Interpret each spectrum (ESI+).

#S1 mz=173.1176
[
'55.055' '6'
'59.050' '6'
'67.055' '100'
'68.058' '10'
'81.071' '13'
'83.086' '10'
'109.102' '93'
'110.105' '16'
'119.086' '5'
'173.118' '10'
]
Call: Peaks explained: 109.102 C8H13+, 67.055 C5H7+. Ion formula C9H17O3+; adduct and structure open. (p = 1.00). tR 970 s.

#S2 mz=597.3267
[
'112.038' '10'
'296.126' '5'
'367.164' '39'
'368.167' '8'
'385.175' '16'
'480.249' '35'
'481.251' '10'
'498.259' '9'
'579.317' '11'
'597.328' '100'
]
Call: Assigned ions: 579.317 C30H44N4NaO6+, 498.259 C25H37N3NaO6+, 480.249 C25H35N3NaO5+, 112.038 C3H7NNaO2+. C30H46N4NaO7+; most likely C30H46N4O7 as [M+Na]+. No structure assigned. (p = 0.97). tR 971 s.

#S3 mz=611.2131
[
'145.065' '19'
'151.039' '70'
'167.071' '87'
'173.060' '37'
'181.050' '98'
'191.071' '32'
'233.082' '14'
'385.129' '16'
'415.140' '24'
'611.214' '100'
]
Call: Assigned ions: 181.050 C9H9O4+, 167.071 C9H11O3+, 151.039 C8H7O3+. Ion formula C32H35O12+; adduct and structure open. (p = 0.95). tR 960 s.

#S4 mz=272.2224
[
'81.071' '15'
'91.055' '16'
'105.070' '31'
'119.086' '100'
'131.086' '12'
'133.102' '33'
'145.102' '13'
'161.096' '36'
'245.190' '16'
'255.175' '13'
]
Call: Main product ions: 133.102 C10H13+, 119.086 C9H11+, 105.070 C8H9+. C15H30NO3+; most likely C15H26O3 as [M+NH4]+. No structure assigned. (p = 0.79). tR 975 s.

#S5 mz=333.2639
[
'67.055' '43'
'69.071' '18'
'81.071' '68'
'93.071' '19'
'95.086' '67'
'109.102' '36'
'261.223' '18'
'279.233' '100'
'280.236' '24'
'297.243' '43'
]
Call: Assigned ions: 279.233 C18H31O2+, 95.086 C7H11+, 81.071 C6H9+, 67.055 C5H7+. Level 3: related to the [M+H]+ ion of 13,14-dihydro Prostaglandin F1-alpha, CCCCCC(O)CCC1C(O)CC(O)C1CCCCCCC(=O)O, with -C2H2 (-26.0157 Da). So [M+H]+ of C18H36O5. Probably C2H2 fewer; the site is not known. The formula is firmer than the structure. tR 957 s.

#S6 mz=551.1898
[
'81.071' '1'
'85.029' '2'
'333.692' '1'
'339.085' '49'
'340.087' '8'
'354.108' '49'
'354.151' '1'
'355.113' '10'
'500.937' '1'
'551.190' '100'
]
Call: C28H32NaO10+; most likely C28H32O10 as [M+Na]+. No structure assigned. (p = 0.99). tR 986 s.
Possible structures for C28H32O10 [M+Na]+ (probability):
COc1cc(C(O)C(CO)Oc2c(OC)cc(C=Cc3cc(OC)c(O)c(OC)c3)cc2OC)ccc1O (in silico) 0.14
COc1ccc2c(c1)C(CO)C(c1cc(OC)c(OC(CO)C(O)c3ccc(O)c(OC)c3)c(OC)c1)O2 0.09
none of these 0.77

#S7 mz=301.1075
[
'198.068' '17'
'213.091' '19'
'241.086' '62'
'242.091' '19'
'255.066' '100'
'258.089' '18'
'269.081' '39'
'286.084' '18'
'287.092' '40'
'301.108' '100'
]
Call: Fragment formulas: 255.066 C15H11O4+, 241.086 C15H13O3+. Ion formula C17H17O5+; adduct and structure open. (p = 1.00). tR 950 s.

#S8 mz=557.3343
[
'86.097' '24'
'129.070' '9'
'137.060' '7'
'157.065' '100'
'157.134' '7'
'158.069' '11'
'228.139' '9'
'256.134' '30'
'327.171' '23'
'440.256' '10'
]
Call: Peaks explained: 327.171 C19H23N2O3+, 256.134 C16H18NO2+, 157.065 C11H9O+, 86.097 C5H12N+. C30H45N4O6+; most likely C30H44N4O6 as [M+H]+. No structure assigned. Class: Carboxylic acids and derivatives. (p = 0.95). tR 972 s.
Possible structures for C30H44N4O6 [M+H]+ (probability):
Turnagainolide B, CCC(C)C1NC(=O)C(C)NC(=O)C(C(C)C)NC(=O)CC(C=Cc2ccccc2)OC(=O)C(C(C)C)NC1=O 0.30
CCC(C)C(NC(=O)C(C)NC(=O)C(NC(=O)C=CC=Cc1ccccc1)C(C)C)C(=O)NC(C(=O)O)C(C)C (in silico) 0.08
none of these 0.62

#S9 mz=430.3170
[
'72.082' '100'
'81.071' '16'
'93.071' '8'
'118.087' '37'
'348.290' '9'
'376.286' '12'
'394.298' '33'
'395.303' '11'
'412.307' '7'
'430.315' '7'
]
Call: Fragments: 394.298 C23H40NO4+, 118.087 C5H12NO2+, 81.071 C6H9+, 72.082 C4H10N+. C23H44NO6+; most likely C23H43NO6 as [M+H]+. No structure assigned. Class: Carboxylic acids and derivatives. (p = 0.98). tR 961 s.

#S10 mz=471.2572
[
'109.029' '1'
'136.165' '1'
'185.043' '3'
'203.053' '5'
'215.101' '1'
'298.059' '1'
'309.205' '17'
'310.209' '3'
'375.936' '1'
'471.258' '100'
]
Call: Assigned ions: 309.205 C16H30NaO4+, 203.053 C6H12NaO6+. C22H40NaO9+; most likely C22H40O9 as [M+Na]+. No structure assigned. (p = 0.97). tR 951 s.

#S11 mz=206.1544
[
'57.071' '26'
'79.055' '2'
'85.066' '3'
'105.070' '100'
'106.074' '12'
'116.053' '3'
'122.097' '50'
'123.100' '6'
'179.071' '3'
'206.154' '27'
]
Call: Fragment formulas: 122.097 C8H12N+, 105.070 C8H9+, 57.071 C4H9+. C13H20NO+; most likely C13H19NO as [M+H]+. No structure assigned. Class: Fatty Acyls. (p = 0.96). tR 967 s.
Possible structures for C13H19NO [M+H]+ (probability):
N-(2-phenylethyl)pentanamide, CCCCC(=O)NCCc1ccccc1 0.19
3-methyl-n-(2-phenylethyl)butanamide, CC(C)CC(=O)NCCc1ccccc1 0.19
2-Methylbutyric acid 2-phenylethylamide, CCC(C)C(=O)NCCc1ccccc1 0.03
none of these 0.59

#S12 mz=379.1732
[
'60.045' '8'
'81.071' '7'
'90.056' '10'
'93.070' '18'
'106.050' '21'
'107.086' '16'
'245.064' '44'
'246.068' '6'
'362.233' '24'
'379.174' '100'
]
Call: Assigned ions: 245.064 C8H14NaO7+, 93.070 C7H9+. C18H28NaO7+; most likely C18H28O7 as [M+Na]+. No structure assigned. (p = 0.91). tR 953 s.

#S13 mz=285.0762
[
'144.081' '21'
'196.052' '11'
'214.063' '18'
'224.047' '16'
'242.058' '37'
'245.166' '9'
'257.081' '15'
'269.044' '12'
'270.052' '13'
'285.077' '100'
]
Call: C16H13O5+; most likely C16H12O5 as [M+H]+. No structure assigned. (p = 0.95). tR 985 s.

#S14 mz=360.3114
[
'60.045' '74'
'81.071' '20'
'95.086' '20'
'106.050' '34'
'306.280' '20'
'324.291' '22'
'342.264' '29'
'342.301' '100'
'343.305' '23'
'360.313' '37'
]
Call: C20H42NO4+; most likely C20H41NO4 as [M+H]+. No structure assigned. (p = 0.93). tR 966 s.

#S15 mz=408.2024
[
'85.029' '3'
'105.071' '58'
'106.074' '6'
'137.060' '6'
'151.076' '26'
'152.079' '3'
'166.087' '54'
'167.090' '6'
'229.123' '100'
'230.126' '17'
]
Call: Main product ions: 229.123 C15H17O2+, 105.071 C8H9+. Ion formula C21H30NO7+; adduct and structure open. Class: Stilbenes. (p = 0.99). tR 954 s.

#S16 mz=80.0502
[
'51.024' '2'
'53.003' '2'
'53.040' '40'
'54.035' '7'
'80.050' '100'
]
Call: Unknown. tR 983 s.

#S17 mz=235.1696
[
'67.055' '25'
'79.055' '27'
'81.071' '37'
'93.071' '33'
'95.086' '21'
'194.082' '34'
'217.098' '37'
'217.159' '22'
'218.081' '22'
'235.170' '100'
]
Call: Fragment formulas: 93.071 C7H9+, 81.071 C6H9+. Ion formula C15H23O2+; adduct and structure open. (p = 1.00). tR 986 s.

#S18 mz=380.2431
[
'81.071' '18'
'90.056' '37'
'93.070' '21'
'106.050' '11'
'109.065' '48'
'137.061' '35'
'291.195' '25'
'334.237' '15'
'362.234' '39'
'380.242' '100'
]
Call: Not annotated. tR 950 s.

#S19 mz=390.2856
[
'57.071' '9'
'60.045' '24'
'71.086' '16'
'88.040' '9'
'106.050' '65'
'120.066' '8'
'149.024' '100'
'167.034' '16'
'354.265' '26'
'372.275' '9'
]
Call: Main product ions: 354.265 C20H36NO4+, 167.034 C8H7O4+, 149.024 C8H5O3+, 106.050 C3H8NO3+, 71.086 C5H11+, 60.045 C2H6NO+. C20H40NO6+; most likely C20H39NO6 as [M+H]+. No structure assigned. (p = 0.95). tR 989 s.

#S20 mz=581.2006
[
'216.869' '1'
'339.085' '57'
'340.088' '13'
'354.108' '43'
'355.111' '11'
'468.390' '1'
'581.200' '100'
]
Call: C29H34NaO11+; most likely C29H34O11 as [M+Na]+. No structure assigned. (p = 0.96). tR 962 s.

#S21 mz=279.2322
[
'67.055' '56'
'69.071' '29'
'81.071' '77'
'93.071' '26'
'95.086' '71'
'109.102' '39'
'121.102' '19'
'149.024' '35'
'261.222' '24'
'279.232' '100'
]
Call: Main product ions: 95.086 C7H11+, 81.071 C6H9+, 67.055 C5H7+. Ion formula C18H31O2+; adduct and structure open. Class: Fatty Acyls. (p = 1.00). tR 957 s.

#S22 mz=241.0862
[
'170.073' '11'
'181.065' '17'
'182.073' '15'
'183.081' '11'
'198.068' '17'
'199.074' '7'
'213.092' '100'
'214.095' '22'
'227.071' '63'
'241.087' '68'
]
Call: Main product ions: 227.071 C14H11O3+, 213.092 C14H13O2+, 183.081 C13H11O+, 181.065 C13H9O+. Ion formula C15H13O3+; adduct and structure open. (p = 1.00). tR 965 s.

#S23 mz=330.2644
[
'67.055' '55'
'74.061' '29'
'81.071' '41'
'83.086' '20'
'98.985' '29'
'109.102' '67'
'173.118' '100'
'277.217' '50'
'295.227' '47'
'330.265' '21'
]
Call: Assigned ions: 295.227 C18H31O3+, 277.217 C18H29O2+, 173.118 C9H17O3+, 109.102 C8H13+, 81.071 C6H9+, 67.055 C5H7+. Ion formula C18H36NO4+; adduct and structure open. (p = 1.00). tR 970 s.

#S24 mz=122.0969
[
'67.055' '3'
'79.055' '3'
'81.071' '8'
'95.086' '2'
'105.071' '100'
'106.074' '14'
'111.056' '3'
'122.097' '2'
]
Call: Fragment formulas: 105.071 C8H9+, 81.071 C6H9+. Ion formula C8H12N+; adduct and structure open. (p = 1.00). tR 972 s.

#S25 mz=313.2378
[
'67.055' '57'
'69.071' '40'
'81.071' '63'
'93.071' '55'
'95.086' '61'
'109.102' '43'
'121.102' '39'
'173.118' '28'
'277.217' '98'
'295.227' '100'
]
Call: Peaks explained: 295.227 C18H31O3+, 277.217 C18H29O2+, 95.086 C7H11+, 93.071 C7H9+, 81.071 C6H9+, 67.055 C5H7+. Level 3: related to FA 18:2;O, with +O (+15.9949 Da). So [M+H]+ of C18H32O4. Most simply an extra oxygen (hydroxylated or oxidized form), position undetermined. The formula is firmer than the structure. tR 970 s.

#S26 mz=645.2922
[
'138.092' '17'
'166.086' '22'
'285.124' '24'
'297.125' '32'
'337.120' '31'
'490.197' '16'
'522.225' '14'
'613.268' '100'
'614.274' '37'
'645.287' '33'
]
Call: C35H41N4O8+; most likely C35H40N4O8 as [M+H]+. No structure assigned. Class: Tetrapyrroles and derivatives. (p = 0.98). tR 975 s.
Possible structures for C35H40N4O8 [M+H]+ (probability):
C=CC1=C(C)C(Cc2[nH]c(C3c4[nH]c(Cc5[nH]c(C=O)c(C)c5CCO)c(C)c4C(=O)C3C(=O)OC)c(CCC(=O)O)c2C)NC1=O 0.30
none of these 0.70

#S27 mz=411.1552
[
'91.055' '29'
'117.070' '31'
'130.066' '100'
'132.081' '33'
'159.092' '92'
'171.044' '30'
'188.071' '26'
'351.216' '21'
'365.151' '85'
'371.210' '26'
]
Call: Peaks explained: 365.151 C21H21N2O4+, 159.092 C10H11N2+, 132.081 C9H10N+, 130.066 C9H8N+. C22H23N2O6+; most likely C22H22N2O6 as [M+H]+. No structure assigned. Class: Carboxylic acids and derivatives. (p = 0.96). tR 958 s.
Possible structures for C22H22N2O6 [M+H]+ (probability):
O=C(O)C(Cc1c[nH]c2ccccc12)NC(=O)C(Cc1ccccc1)C(O)C(=O)O (in silico) 0.10
none of these 0.90

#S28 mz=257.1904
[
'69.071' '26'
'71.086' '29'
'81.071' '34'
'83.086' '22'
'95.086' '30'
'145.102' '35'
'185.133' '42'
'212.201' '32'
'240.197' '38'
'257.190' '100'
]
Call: Main product ions: 185.133 C14H17+, 145.102 C11H13+, 95.086 C7H11+, 81.071 C6H9+. Ion formula C18H25O+; adduct and structure open. (p = 0.99). tR 953 s.

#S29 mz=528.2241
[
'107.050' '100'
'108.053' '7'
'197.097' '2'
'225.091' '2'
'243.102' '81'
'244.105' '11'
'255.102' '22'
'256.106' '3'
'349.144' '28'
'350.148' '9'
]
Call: Fragments: 255.102 C16H15O3+, 243.102 C15H15O3+, 107.050 C7H7O+. C28H34NO9+; most likely C28H30O9 as [M+NH4]+. No structure assigned. (p = 0.99). tR 966 s.

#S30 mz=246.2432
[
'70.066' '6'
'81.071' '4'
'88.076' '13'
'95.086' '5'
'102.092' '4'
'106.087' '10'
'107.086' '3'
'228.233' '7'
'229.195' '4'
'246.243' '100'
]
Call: Fragments: 228.233 C14H30NO+, 95.086 C7H11+. Ion formula C14H32NO2+; adduct and structure open. (p = 1.00). tR 951 s.

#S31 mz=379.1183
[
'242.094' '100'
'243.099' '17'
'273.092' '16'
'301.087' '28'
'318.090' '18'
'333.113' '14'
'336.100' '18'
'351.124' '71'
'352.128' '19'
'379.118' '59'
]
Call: C22H19O6+; most likely C22H18O6 as [M+H]+. No structure assigned. (p = 0.99). tR 968 s.

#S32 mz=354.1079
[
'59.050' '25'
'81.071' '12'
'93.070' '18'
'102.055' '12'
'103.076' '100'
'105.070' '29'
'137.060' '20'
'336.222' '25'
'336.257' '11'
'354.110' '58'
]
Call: Main product ions: 105.070 C8H9+, 103.076 C5H11O2+, 59.050 C3H7O+. C16H18F2N3O2S+ fits the precursor and fragments; [M+H]+ of C16H17F2N3O2S. Structure not assigned. tR 955 s.

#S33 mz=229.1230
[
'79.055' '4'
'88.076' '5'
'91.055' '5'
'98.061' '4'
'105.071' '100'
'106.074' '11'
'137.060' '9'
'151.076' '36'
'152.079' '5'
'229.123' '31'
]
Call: Fragments: 151.076 C9H11O2+, 137.060 C8H9O2+, 105.071 C8H9+. Ion formula C15H17O2+; adduct and structure open. Class: Stilbenes. (p = 0.99). tR 952 s.

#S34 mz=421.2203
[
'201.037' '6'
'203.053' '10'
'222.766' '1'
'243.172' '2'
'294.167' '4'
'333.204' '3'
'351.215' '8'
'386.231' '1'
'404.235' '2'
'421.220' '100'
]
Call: No annotation. tR 951 s.

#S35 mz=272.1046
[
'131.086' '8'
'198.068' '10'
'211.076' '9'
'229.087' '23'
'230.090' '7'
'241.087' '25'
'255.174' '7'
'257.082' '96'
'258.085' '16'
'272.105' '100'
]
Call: Not annotated. tR 987 s.

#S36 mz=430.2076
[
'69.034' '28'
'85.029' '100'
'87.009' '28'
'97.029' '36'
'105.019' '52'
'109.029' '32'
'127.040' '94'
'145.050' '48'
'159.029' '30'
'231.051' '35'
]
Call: Fragment formulas: 231.051 C9H11O7+, 145.050 C6H9O4+, 127.040 C6H7O3+, 105.019 C3H5O4+, 97.029 C5H5O2+, 85.029 C4H5O2+. C20H32NO9+; most likely C20H28O9 as [M+NH4]+. No structure assigned. (p = 0.99). tR 981 s.

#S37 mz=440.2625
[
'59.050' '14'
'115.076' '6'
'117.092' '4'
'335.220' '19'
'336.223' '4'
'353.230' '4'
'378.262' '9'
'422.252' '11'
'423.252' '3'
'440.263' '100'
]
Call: Fragment formulas: 378.262 C20H37NNaO4+, 335.220 C18H32NaO4+, 59.050 C3H7O+. C21H39NNaO7+; most likely C21H39NO7 as [M+Na]+. No structure assigned. (p = 0.99). tR 956 s.

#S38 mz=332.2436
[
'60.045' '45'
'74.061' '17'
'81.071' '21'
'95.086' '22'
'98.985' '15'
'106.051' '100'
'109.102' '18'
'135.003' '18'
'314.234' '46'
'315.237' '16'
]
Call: Fragments: 314.234 C17H32NO4+, 106.051 C3H8NO3+, 95.086 C7H11+, 60.045 C2H6NO+. C17H34NO5+; most likely C17H33NO5 as [M+H]+. No structure assigned. (p = 0.98). tR 989 s.

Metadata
Source: Cyrtopodium glutiniferum
Instrument: Q Exactive Plus
Preparation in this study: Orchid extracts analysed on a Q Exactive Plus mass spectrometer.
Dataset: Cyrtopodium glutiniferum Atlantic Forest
